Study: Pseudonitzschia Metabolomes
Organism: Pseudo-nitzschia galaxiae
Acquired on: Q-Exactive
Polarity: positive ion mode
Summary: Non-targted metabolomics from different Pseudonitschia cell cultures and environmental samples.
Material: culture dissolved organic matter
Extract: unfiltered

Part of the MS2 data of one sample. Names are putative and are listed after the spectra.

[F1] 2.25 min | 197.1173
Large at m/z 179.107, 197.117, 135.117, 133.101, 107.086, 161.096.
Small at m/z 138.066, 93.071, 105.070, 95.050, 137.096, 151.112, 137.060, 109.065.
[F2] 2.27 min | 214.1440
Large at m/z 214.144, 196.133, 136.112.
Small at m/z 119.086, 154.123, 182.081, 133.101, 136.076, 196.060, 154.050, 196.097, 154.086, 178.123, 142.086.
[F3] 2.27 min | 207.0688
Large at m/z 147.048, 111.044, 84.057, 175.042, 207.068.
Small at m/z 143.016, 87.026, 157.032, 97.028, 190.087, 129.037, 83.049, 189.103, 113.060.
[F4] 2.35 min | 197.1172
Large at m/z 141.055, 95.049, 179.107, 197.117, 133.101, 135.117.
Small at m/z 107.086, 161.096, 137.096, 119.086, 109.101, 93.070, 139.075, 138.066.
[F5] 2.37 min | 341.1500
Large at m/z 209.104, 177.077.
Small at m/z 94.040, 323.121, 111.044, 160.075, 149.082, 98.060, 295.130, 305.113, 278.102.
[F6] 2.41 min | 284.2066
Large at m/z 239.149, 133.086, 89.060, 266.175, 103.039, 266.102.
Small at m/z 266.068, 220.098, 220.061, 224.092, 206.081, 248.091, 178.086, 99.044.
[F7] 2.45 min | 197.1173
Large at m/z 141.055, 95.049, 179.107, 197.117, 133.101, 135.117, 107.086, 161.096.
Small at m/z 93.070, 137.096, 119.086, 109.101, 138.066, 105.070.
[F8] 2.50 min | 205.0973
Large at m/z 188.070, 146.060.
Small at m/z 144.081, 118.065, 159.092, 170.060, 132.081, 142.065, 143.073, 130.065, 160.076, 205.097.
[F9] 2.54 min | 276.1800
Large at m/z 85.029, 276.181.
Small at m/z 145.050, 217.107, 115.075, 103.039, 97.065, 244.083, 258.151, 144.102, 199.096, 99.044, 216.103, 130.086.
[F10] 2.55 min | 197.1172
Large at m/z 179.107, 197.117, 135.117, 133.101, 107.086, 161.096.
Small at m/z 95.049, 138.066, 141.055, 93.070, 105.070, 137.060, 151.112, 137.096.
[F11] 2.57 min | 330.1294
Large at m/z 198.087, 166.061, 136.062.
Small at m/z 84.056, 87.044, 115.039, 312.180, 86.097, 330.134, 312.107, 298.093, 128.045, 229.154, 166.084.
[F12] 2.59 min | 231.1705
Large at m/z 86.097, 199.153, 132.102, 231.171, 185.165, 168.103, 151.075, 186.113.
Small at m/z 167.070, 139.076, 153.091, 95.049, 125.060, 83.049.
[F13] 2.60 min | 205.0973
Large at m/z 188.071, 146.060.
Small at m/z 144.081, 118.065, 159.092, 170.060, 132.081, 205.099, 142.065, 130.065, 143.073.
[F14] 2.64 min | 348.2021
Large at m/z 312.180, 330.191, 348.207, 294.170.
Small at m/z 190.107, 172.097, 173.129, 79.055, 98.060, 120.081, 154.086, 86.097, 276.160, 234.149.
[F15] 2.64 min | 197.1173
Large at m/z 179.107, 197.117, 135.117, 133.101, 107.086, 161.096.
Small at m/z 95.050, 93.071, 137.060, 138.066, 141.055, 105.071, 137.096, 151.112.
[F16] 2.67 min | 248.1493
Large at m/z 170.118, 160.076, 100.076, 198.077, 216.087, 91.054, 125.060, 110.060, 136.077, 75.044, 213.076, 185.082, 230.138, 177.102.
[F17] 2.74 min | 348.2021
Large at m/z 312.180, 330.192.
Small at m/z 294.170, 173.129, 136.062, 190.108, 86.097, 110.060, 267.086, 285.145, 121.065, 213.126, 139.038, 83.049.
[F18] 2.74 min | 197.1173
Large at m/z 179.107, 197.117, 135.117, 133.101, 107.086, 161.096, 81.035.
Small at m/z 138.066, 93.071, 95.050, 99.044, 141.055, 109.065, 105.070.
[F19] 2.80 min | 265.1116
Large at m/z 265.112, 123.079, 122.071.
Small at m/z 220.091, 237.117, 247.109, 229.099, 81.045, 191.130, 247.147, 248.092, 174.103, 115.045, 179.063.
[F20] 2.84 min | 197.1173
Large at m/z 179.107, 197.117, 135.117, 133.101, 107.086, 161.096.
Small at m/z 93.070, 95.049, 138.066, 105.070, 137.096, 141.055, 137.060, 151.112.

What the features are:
F1 (197.1173): Putatively Loliolide (C11H16O3, [M+H]+): CC1(C)CC(O)CC2(C)OC(=O)C=C12.
Annotated peaks: m/z 105.070 C8H9+ (loss of C3H8O3) | m/z 107.086 C8H11+ (loss of C3H6O3) | m/z 109.065 C7H9O+ (loss of C4H8O2) | m/z 133.101 C10H13+ (loss of CH2O2 + H2O) | m/z 135.117 C10H15+ (loss of CH2O3) | m/z 137.060 C8H9O2+ (loss of C3H8O) | m/z 137.096 C9H13O+ (loss of C2H4O2) | m/z 151.112 C10H15O+ (loss of CH2O2) | m/z 161.096 C11H13O+ (loss of 2 H2O) | m/z 179.107 C11H15O2+ (loss of H2O) | m/z 197.117 precursor
F2 (214.1440): Ion formula C11H20NO3+; adduct and structure open. (p = 1.00).
Annotated peaks: m/z 119.086 C9H11+ (loss of C2H9NO3) | m/z 133.101 C10H13+ (loss of CH7NO3) | m/z 136.076 C8H10NO+ (loss of C3H10O2) | m/z 136.112 C9H14N+ (loss of C2H6O3) | m/z 142.086 C7H12NO2+ (loss of C4H8O) | m/z 154.086 C8H12NO2+ (loss of C3H8O) | m/z 154.123 C9H16NO+ (loss of C2H4O2) | m/z 178.123 C11H16NO+ (loss of 2 H2O) | m/z 196.133 C11H18NO2+ (loss of H2O) | m/z 214.144 precursor
F3 (207.0688): Ion formula C8H15O4S+; adduct and structure open. (p = 0.98).
Annotated peaks: m/z 83.049 C5H7O+ (loss of C3H8O3S) | m/z 87.026 C4H7S+ (loss of C4H8O4) | m/z 97.028 C5H5O2+ (loss of C3H10O2S) | m/z 111.044 C6H7O2+ (loss of C2H8O2S) | m/z 113.060 C6H9O2+ (loss of C2H6O2S) | m/z 129.037 C6H9OS+ (loss of C2H6O3) | m/z 143.016 C6H7O2S+ (loss of C2H8O2) | m/z 147.048 C6H11O2S+ (loss of C2H4O2) | m/z 157.032 C7H9O2S+ (loss of CH6O2) | m/z 175.042 C7H11O3S+ (loss of CH4O) | m/z 207.068 precursor
F4 (197.1172): Ion formula C11H17O3+; adduct and structure open. (p = 1.00).
Annotated peaks: m/z 93.070 C7H9+ (loss of C4H8O3) | m/z 95.049 C6H7O+ (loss of C5H10O2) | m/z 107.086 C8H11+ (loss of C3H6O3) | m/z 109.101 C8H13+ (loss of C3H4O3) | m/z 119.086 C9H11+ (loss of C2H6O3) | m/z 133.101 C10H13+ (loss of CH2O2 + H2O) | m/z 135.117 C10H15+ (loss of CH2O3) | m/z 137.096 C9H13O+ (loss of C2H4O2) | m/z 139.075 C8H11O2+ (loss of C3H6O) | m/z 141.055 C7H9O3+ (loss of C4H8) | m/z 161.096 C11H13O+ (loss of 2 H2O) | m/z 179.107 C11H15O2+ (loss of H2O) | m/z 197.117 precursor
F5 (341.1500): Unknown.
F6 (284.2066): Likely formula C12H26O6 ([M+NH4]+, ion C12H30NO6+). Class: Organooxygen compounds.
Structure candidates for C12H26O6 [M+NH4]+, most likely first: 3,6,9,12,15-Pentaoxaheptadecan-1-ol, CCOCCOCCOCCOCCOCCO 41% | other 59%
Annotated peaks: m/z 89.060 C4H9O2+ (loss of C8H21NO4) | m/z 99.044 C5H7O2+ (loss of C7H23NO4) | m/z 103.039 C4H7O3+ (loss of C8H23NO3) | m/z 133.086 C6H13O3+ (loss of C6H17NO3) | m/z 239.149 C10H23O6+ (loss of C2H7N)
F7 (197.1173): Likely formula C11H16O3 ([M+H]+, ion C11H17O3+).
Structure candidates for C11H16O3 [M+H]+, most likely first: Loliolide, CC1(C)CC(O)CC2(C)OC(=O)C=C12 18% | other 82%
Annotated peaks: m/z 93.070 C7H9+ (loss of C4H8O3) | m/z 95.049 C6H7O+ (loss of C5H10O2) | m/z 105.070 C8H9+ (loss of C3H8O3) | m/z 107.086 C8H11+ (loss of C3H6O3) | m/z 109.101 C8H13+ (loss of C3H4O3) | m/z 119.086 C9H11+ (loss of C2H6O3) | m/z 133.101 C10H13+ (loss of CH2O2 + H2O) | m/z 135.117 C10H15+ (loss of CH2O3) | m/z 137.096 C9H13O+ (loss of C2H4O2) | m/z 141.055 C7H9O3+ (loss of C4H8) | m/z 161.096 C11H13O+ (loss of 2 H2O) | m/z 179.107 C11H15O2+ (loss of H2O) | m/z 197.117 precursor
F8 (205.0973): Level 2: Tryptophan | C11H12N2O2 | [M+H]+ | NC(Cc1c[nH]c2ccccc12)C(=O)O The isomer O=C(O)CNCc1c[nH]c2ccccc12 fits about as well.
Annotated peaks: m/z 118.065 C8H8N+ (loss of C3H5NO2) | m/z 130.065 C9H8N+ (loss of C2H5NO2) | m/z 132.081 C9H10N+ (loss of C2H3NO2) | m/z 142.065 C10H8N+ (loss of CH5NO2) | m/z 144.081 C10H10N+ (loss of CH3NO2) | m/z 146.060 C9H8NO+ (loss of C2H5NO) | m/z 159.092 C10H11N2+ (loss of CH2O2) | m/z 160.076 C10H10NO+ (loss of CH3NO) | m/z 170.060 C11H8NO+ (loss of H2O + NH3) | m/z 188.070 C11H10NO2+ (loss of NH3) | m/z 205.097 precursor
F9 (276.1800): CAR 6:0;O, C13H25NO5, [M+H]+; acylcarnitine by its class-specific fragments.
Annotated peaks: m/z 85.029 C4H5O2+ (loss of C9H21NO3) | m/z 97.065 C6H9O+ (loss of C7H17NO4) | m/z 103.039 C4H7O3+ (loss of C9H19NO2) | m/z 115.075 C6H11O2+ (loss of C7H15NO3) | m/z 145.050 C6H9O4+ (loss of C7H17NO) | m/z 217.107 C10H17O5+ (loss of C3H9N) | m/z 276.181 precursor
F10 (197.1172): C11H16O3, seen as [M+H]+. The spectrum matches Loliolide, CC1(C)CC(O)CC2(C)OC(=O)C=C12 (MSI level 2).
Annotated peaks: m/z 93.070 C7H9+ (loss of C4H8O3) | m/z 95.049 C6H7O+ (loss of C5H10O2) | m/z 105.070 C8H9+ (loss of C3H8O3) | m/z 107.086 C8H11+ (loss of C3H6O3) | m/z 133.101 C10H13+ (loss of CH2O2 + H2O) | m/z 135.117 C10H15+ (loss of CH2O3) | m/z 137.060 C8H9O2+ (loss of C3H8O) | m/z 137.096 C9H13O+ (loss of C2H4O2) | m/z 151.112 C10H15O+ (loss of CH2O2) | m/z 161.096 C11H13O+ (loss of 2 H2O) | m/z 179.107 C11H15O2+ (loss of H2O) | m/z 197.117 precursor
F11 (330.1294): Likely formula C13H19N3O7 ([M+H]+, ion C13H20N3O7+). Class: Pyrimidine nucleosides.
Structure candidates for C13H19N3O7 [M+H]+, most likely first: COC(=O)CCC(=O)c1ncn(C2OC(CO)C(O)C2O)c1N (in silico) 12% | other 88%
Annotated peaks: m/z 84.056 C3H6N3+ | m/z 86.097 C5H12N+ | m/z 87.044 C4H7O2+ | m/z 115.039 C5H7O3+ | m/z 128.045 C4H6N3O2+ | m/z 166.061 C7H8N3O2+ (loss of C6H12O5) | m/z 198.087 C8H12N3O3+ (loss of C5H8O4)
F12 (231.1705): Likely formula C11H22N2O3 ([M+H]+, ion C11H23N2O3+).
Annotated peaks: m/z 83.049 C5H7O+ (loss of C6H16N2O2) | m/z 86.097 C5H12N+ (loss of C6H11NO3) | m/z 95.049 C6H7O+ (loss of C5H16N2O2) | m/z 125.060 C7H9O2+ (loss of C4H14N2O) | m/z 132.102 C6H14NO2+ (loss of C5H9NO) | m/z 139.076 C8H11O2+ (loss of C3H12N2O) | m/z 153.091 C9H13O2+ (loss of C2H10N2O) | m/z 168.103 C9H14NO2+ (loss of C2H9NO) | m/z 185.165 C10H21N2O+ (loss of CH2O2) | m/z 186.113 C9H16NO3+ (loss of C2H7N) | m/z 231.171 precursor
F13 (205.0973): [M+H]+, C11H12N2O2, NC(Cc1c[nH]c2ccccc12)C(=O)O, Tryptophan [level 2] Could also be O=C(O)CNCc1c[nH]c2ccccc12.
Annotated peaks: m/z 118.065 C8H8N+ (loss of C3H5NO2) | m/z 130.065 C9H8N+ (loss of C2H5NO2) | m/z 132.081 C9H10N+ (loss of C2H3NO2) | m/z 142.065 C10H8N+ (loss of CH5NO2) | m/z 144.081 C10H10N+ (loss of CH3NO2) | m/z 146.060 C9H8NO+ (loss of C2H5NO) | m/z 159.092 C10H11N2+ (loss of CH2O2) | m/z 170.060 C11H8NO+ (loss of H2O + NH3) | m/z 188.071 C11H10NO2+ (loss of NH3) | m/z 205.099 precursor
F14 (348.2021): Likely formula C16H29NO7 ([M+H]+, ion C16H30NO7+).
Annotated peaks: m/z 172.097 C8H14NO3+ (loss of C8H16O4) | m/z 190.107 C8H16NO4+ (loss of C8H14O3) | m/z 294.170 C16H24NO4+ (loss of 3 H2O) | m/z 312.180 C16H26NO5+ (loss of 2 H2O) | m/z 330.191 C16H28NO6+ (loss of H2O)
F15 (197.1173): Putatively Loliolide (C11H16O3, [M+H]+): CC1(C)CC(O)CC2(C)OC(=O)C=C12.
Annotated peaks: m/z 107.086 C8H11+ (loss of C3H6O3) | m/z 133.101 C10H13+ (loss of CH2O2 + H2O) | m/z 135.117 C10H15+ (loss of CH2O3) | m/z 137.060 C8H9O2+ (loss of C3H8O) | m/z 137.096 C9H13O+ (loss of C2H4O2) | m/z 151.112 C10H15O+ (loss of CH2O2) | m/z 161.096 C11H13O+ (loss of 2 H2O) | m/z 179.107 C11H15O2+ (loss of H2O) | m/z 197.117 precursor
F16 (248.1493): Ion formula C11H22NO5+; adduct and structure open.
Structure candidates for C11H21NO5 [M+H]+, most likely first: CC(=O)NC1C(O)C(O)C(CO)OC1C(C)C 10% | COC1OC(C)C(N(C)C(C)=O)C(C)(O)C1O 5% | N-(2,3,5-trimethoxy-6-methyloxan-4-yl)acetamide, COC1OC(C)C(OC)C(NC(C)=O)C1OC 5% | other 80%
Annotated peaks: m/z 75.044 C3H7O2+ (loss of C8H15NO3) | m/z 91.054 C7H7+ (loss of C4H15NO5) | m/z 100.076 C5H10NO+ (loss of C6H12O4) | m/z 110.060 C6H8NO+ (loss of C5H14O4) | m/z 125.060 C7H9O2+ (loss of C4H13NO3) | m/z 136.077 C8H10NO+ (loss of C3H12O4) | m/z 160.076 C10H10NO+ (loss of CH12O4) | m/z 170.118 C9H16NO2+ (loss of C2H6O3) | m/z 185.082 C9H13O4+ (loss of C2H9NO)
F17 (348.2021): Likely formula C16H29NO7 ([M+H]+, ion C16H30NO7+).
Annotated peaks: m/z 86.097 C5H12N+ | m/z 110.060 C6H8NO+ | m/z 121.065 C8H9O+ | m/z 190.108 C8H16NO4+ (loss of C8H14O3) | m/z 294.170 C16H24NO4+ (loss of 3 H2O) | m/z 312.180 C16H26NO5+ (loss of 2 H2O) | m/z 330.192 C16H28NO6+ (loss of H2O)
F18 (197.1173): Putatively Loliolide (C11H16O3, [M+H]+): CC1(C)CC(O)CC2(C)OC(=O)C=C12.
Annotated peaks: m/z 99.044 C5H7O2+ (loss of C6H10O) | m/z 105.070 C8H9+ (loss of C3H8O3) | m/z 107.086 C8H11+ (loss of C3H6O3) | m/z 109.065 C7H9O+ (loss of C4H8O2) | m/z 133.101 C10H13+ (loss of CH2O2 + H2O) | m/z 135.117 C10H15+ (loss of CH2O3) | m/z 161.096 C11H13O+ (loss of 2 H2O) | m/z 179.107 C11H15O2+ (loss of H2O) | m/z 197.117 precursor
F19 (265.1116): Ion formula C12H17N4OS+; adduct and structure open. (p = 0.93).
Annotated peaks: m/z 81.045 C4H5N2+ (loss of C8H12N2OS) | m/z 122.071 C6H8N3+ (loss of C6H9NOS) | m/z 123.079 C6H9N3+• | m/z 174.103 C10H12N3+ (loss of C2H5NOS) | m/z 179.063 C9H11N2S+ (loss of C3H6N2O) | m/z 191.130 C10H15N4+ (loss of C2H2OS) | m/z 220.091 C11H14N3S+ (loss of CH3NO) | m/z 237.117 C11H17N4S+ (loss of CO) | m/z 265.112 precursor
F20 (197.1173): [M+H]+ of Loliolide (C11H16O3); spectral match. CC1(C)CC(O)CC2(C)OC(=O)C=C12.
Annotated peaks: m/z 93.070 C7H9+ (loss of C4H8O3) | m/z 95.049 C6H7O+ (loss of C5H10O2) | m/z 105.070 C8H9+ (loss of C3H8O3) | m/z 107.086 C8H11+ (loss of C3H6O3) | m/z 133.101 C10H13+ (loss of CH2O2 + H2O) | m/z 135.117 C10H15+ (loss of CH2O3) | m/z 137.060 C8H9O2+ (loss of C3H8O) | m/z 137.096 C9H13O+ (loss of C2H4O2) | m/z 151.112 C10H15O+ (loss of CH2O2) | m/z 161.096 C11H13O+ (loss of 2 H2O) | m/z 179.107 C11H15O2+ (loss of H2O) | m/z 197.117 precursor
